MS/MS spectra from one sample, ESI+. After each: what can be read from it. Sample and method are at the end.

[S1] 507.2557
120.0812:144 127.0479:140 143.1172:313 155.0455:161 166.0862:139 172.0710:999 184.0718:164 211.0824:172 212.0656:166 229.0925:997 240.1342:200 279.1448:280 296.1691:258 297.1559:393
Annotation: Ion C23H35N6O7+, likely [M+H]+ of C23H34N6O7; structure open. Class: Polypeptides. Retention time: 222 s.
Peak assignments: 297.1559: C13H21N4O4+; 296.1691: C12H26NO7+; 279.1448: C13H19N4O3+; 240.1342: C11H18N3O3+; 229.0925: C8H13N4O4+; 212.0656: C8H10N3O4+; 211.0824: C8H11N4O3+; 184.0718: C7H10N3O3+; 172.0710: C6H10N3O3+; 166.0862: C9H12NO2+; 155.0455: C6H7N2O3+; 143.1172: C7H15N2O+; 120.0812: C8H10N+

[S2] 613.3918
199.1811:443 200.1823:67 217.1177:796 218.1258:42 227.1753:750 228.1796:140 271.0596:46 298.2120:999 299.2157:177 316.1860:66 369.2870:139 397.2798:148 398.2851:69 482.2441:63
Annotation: Ion C29H53N6O8+, likely [M+H]+ of C29H52N6O8; structure open. Class: Polypeptides. Retention time: 230 s.
Peak assignments: 316.1860: C14H26N3O5+; 298.2120: C15H28N3O3+; 227.1753: C12H23N2O2+; 217.1177: C9H17N2O4+

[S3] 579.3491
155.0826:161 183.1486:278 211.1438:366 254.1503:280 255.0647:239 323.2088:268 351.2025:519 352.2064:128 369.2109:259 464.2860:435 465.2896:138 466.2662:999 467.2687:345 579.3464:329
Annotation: Ion C28H47N6O7+, likely [M+H]+ of C28H46N6O7; structure open. Class: Polypeptides. Retention time: 214 s.
Peak assignments: 579.3464: precursor; 466.2662: C22H36N5O6+; 464.2860: C23H38N5O5+; 369.2109: C17H29N4O5+; 351.2025: C17H27N4O4+; 254.1503: C12H20N3O3+; 211.1438: C11H19N2O2+; 183.1486: C10H19N2O+

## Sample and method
Source given for the study: food metagenome
Instrument: maXis
Method: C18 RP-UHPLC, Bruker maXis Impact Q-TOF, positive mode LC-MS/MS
Extract: ethanol
Material: food and beverage
Title: Global Foodomics dataset 3500
